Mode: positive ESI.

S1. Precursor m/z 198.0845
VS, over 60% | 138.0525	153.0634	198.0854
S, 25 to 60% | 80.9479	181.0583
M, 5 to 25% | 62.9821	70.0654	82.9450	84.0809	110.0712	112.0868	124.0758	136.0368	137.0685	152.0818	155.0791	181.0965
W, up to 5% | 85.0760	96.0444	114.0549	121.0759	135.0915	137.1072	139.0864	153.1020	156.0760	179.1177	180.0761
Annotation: C6H13N3O3, [M+Na]+: Citrulline or an isomer (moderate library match). NC(=O)NCCCC(N)C(=O)O. Belongs to Carboxylic acids and derivatives. Eluted at 18 s.
Assigned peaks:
  137.0685 = C5H10N2NaO+ (loss of CH3NO2)
  138.0525 = C5H9NNaO2+ (loss of CH4N2O)
  153.0634 = C5H10N2NaO2+ (loss of CH3NO)
  155.0791 = C5H12N2NaO2+ (loss of HNCO)
  181.0583 = C6H10N2NaO3+ (loss of NH3)
  198.0854 = precursor

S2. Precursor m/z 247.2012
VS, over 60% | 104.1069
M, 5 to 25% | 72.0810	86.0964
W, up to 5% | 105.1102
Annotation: Composition C12H27N2O3+; not identified further. This ion alone may not settle the call. Eluted at 18 s.
Assigned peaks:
  72.0810 = C4H10N+ (loss of C8H17NO3)
  86.0964 = C5H12N+ (loss of C7H15NO3)
  104.1069 = C5H14NO+ (loss of C7H13NO2)

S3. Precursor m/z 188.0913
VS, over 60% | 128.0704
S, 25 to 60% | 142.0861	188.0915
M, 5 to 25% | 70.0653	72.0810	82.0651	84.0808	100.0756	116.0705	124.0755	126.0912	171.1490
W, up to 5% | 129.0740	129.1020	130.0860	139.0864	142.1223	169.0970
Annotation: C8H14NO4+; most likely C8H13NO4 as [M+H]+. No structure assigned. Eluted at 20 s.
Assigned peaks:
  70.0653 = C4H8N+ (loss of C4H6O4)
  72.0810 = C4H10N+ (loss of C4H4O4)
  82.0651 = C5H8N+ (loss of C3H6O4)
  84.0808 = C5H10N+ (loss of C3H4O4)
  100.0756 = C5H10NO+ (loss of C3H4O3)
  116.0705 = C5H10NO2+ (loss of C3H4O2)
  124.0755 = C7H10NO+ (loss of CH2O2 + H2O)
  126.0912 = C7H12NO+ (loss of CH2O3)
  128.0704 = C6H10NO2+ (loss of C2H4O2)
  142.0861 = C7H12NO2+ (loss of CH2O2)
  188.0915 = precursor

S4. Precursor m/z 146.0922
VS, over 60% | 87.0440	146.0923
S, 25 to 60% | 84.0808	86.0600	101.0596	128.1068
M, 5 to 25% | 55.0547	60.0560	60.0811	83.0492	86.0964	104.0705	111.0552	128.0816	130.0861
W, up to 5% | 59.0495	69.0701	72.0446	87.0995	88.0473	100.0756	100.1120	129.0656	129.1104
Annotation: C5H12N3O2+; most likely C5H11N3O2 as [M+H]+. No structure assigned. Eluted at 20 s.
Assigned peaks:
  55.0547 = C4H7+ (loss of CH5N3O2)
  60.0811 = C3H10N+ (loss of C2H2N2O2)
  72.0446 = C3H6NO+ (loss of C2H6N2O)
  86.0600 = C4H8NO+ (loss of CH4N2O)
  87.0440 = C4H7O2+ (loss of CH5N3)
  104.0705 = C4H10NO2+ (loss of CH2N2)
  111.0552 = C5H7N2O+ (loss of H2O + NH3)
  128.0816 = C5H10N3O+ (loss of H2O)
  129.0656 = C5H9N2O2+ (loss of NH3)
  146.0923 = precursor
Chance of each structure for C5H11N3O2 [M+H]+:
  4-guanidinobutanoic acid, NC(N)=NCCCC(=O)O 28%
  4-(hydrazinylmethylideneamino)butanoic acid, NN=CNCCCC(=O)O 17%
  none of these 55%

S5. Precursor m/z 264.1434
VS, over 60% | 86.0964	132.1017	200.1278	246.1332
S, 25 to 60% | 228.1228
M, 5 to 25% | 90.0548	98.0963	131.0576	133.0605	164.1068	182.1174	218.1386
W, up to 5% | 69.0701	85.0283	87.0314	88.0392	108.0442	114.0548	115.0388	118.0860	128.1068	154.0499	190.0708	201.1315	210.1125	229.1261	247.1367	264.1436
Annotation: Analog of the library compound (CC(C)(C)C(N)C(=O)OCC(=O)C(O)C(O)C(O)CO); mass difference -30.0106, -CH2O. 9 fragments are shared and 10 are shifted. Ion C11H22NO6+, neutral C11H21NO6. The scaffold is a hypothesis. Eluted at 20 s.
Assigned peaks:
  69.0701 = C5H9+ (loss of C6H13NO6)
  85.0283 = C4H5O2+ (loss of C7H17NO4)
  86.0964 = C5H12N+ (loss of C6H10O6)
  98.0963 = C6H12N+ (loss of C5H10O6)
  128.1068 = C7H14NO+ (loss of C4H8O5)
  132.1017 = C6H14NO2+ (loss of C5H8O4)
  164.1068 = C10H14NO+ (loss of CH8O5)
  182.1174 = C10H16NO2+ (loss of CH6O4)
  200.1278 = C10H18NO3+ (loss of CH2O2 + H2O)
  210.1125 = C11H16NO3+ (loss of 3 H2O)
  218.1386 = C10H20NO4+ (loss of CH2O2)
  228.1228 = C11H18NO4+ (loss of 2 H2O)
  246.1332 = C11H20NO5+ (loss of H2O)
  264.1436 = precursor

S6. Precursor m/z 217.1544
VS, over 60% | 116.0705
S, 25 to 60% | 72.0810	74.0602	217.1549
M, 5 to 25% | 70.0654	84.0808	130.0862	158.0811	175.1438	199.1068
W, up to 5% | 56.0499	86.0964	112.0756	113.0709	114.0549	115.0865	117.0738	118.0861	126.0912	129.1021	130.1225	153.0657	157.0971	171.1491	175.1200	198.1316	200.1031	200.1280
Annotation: C10H21N2O3+; most likely C10H20N2O3 as [M+H]+. No structure assigned. Eluted at 21 s.
Assigned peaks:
  70.0654 = C4H8N+ (loss of C6H13NO3)
  72.0810 = C4H10N+ (loss of C6H11NO3)
  74.0602 = C3H8NO+ (loss of C7H13NO2)
  84.0808 = C5H10N+ (loss of C5H11NO3)
  115.0865 = C5H11N2O+ (loss of C5H10O2)
  116.0705 = C5H10NO2+ (loss of C5H11NO)
  130.0862 = C6H12NO2+ (loss of C4H9NO)
  157.0971 = C7H13N2O2+ (loss of C3H8O)
  158.0811 = C7H12NO3+ (loss of C3H9N)
  175.1438 = C8H19N2O2+ (loss of C2H2O)
  217.1549 = precursor

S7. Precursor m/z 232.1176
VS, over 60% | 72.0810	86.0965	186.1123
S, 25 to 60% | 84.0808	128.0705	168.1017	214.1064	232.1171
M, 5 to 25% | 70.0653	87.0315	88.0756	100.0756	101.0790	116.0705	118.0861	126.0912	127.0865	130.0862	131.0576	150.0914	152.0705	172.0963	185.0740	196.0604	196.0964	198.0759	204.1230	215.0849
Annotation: Composition C10H18NO5+; not identified further. Likely class: Carboxylic acids and derivatives. Eluted at 21 s.
Assigned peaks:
  70.0653 = C4H8N+ (loss of C6H10O5)
  72.0810 = C4H10N+ (loss of C6H8O5)
  84.0808 = C5H10N+ (loss of C5H8O5)
  86.0965 = C5H12N+ (loss of C5H6O5)
  88.0756 = C4H10NO+ (loss of C6H8O4)
  100.0756 = C5H10NO+ (loss of C5H8O4)
  116.0705 = C5H10NO2+ (loss of C5H8O3)
  118.0861 = C5H12NO2+ (loss of C5H6O3)
  126.0912 = C7H12NO+ (loss of C3H6O4)
  128.0705 = C6H10NO2+ (loss of C4H8O3)
  130.0862 = C6H12NO2+ (loss of C4H6O3)
  150.0914 = C9H12NO+ (loss of CH6O4)
  152.0705 = C8H10NO2+ (loss of C2H8O3)
  168.1017 = C9H14NO2+ (loss of CH2O2 + H2O)
  172.0963 = C8H14NO3+ (loss of C2H4O2)
  186.1123 = C9H16NO3+ (loss of CH2O2)
  196.0964 = C10H14NO3+ (loss of 2 H2O)
  198.0759 = C9H12NO4+ (loss of CH6O)
  204.1230 = C9H18NO4+ (loss of CO)
  214.1064 = C10H16NO4+ (loss of H2O)
  232.1171 = precursor

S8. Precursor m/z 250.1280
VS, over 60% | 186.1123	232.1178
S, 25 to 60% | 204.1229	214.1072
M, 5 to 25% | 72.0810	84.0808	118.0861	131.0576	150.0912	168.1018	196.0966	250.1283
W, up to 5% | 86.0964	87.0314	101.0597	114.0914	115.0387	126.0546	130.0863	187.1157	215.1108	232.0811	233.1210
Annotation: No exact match. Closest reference: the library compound, CC(C)CC(NC(C=O)C(O)C(O)C(O)CO)C(=O)O ([M+H]+ 294.1547), shifted by -44.0262 (-C2H4O). 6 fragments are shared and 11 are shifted. Ion C10H20NO6+, neutral C10H19NO6. The scaffold is a hypothesis. Eluted at 22 s.
Assigned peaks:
  84.0808 = C5H10N+ (loss of C5H10O6)
  86.0964 = C5H12N+ (loss of C5H8O6)
  114.0914 = C6H12NO+ (loss of C4H8O5)
  130.0863 = C6H12NO2+ (loss of C4H8O4)
  150.0912 = C9H12NO+ (loss of CH8O5)
  168.1018 = C9H14NO2+ (loss of CH6O4)
  186.1123 = C9H16NO3+ (loss of CH2O2 + H2O)
  196.0966 = C10H14NO3+ (loss of 3 H2O)
  204.1229 = C9H18NO4+ (loss of CH2O2)
  214.1072 = C10H16NO4+ (loss of 2 H2O)
  232.1178 = C10H18NO5+ (loss of H2O)
  250.1283 = precursor

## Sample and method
Sample origin: Homo sapiens
Acquired on: Q Exactive
Study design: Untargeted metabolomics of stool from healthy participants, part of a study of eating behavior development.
Extract: ethanol-water (9:1)
Method: C18 RP-UHPLC, Q Exactive, positive mode
Clinical group: healthy
Material: stool
Project: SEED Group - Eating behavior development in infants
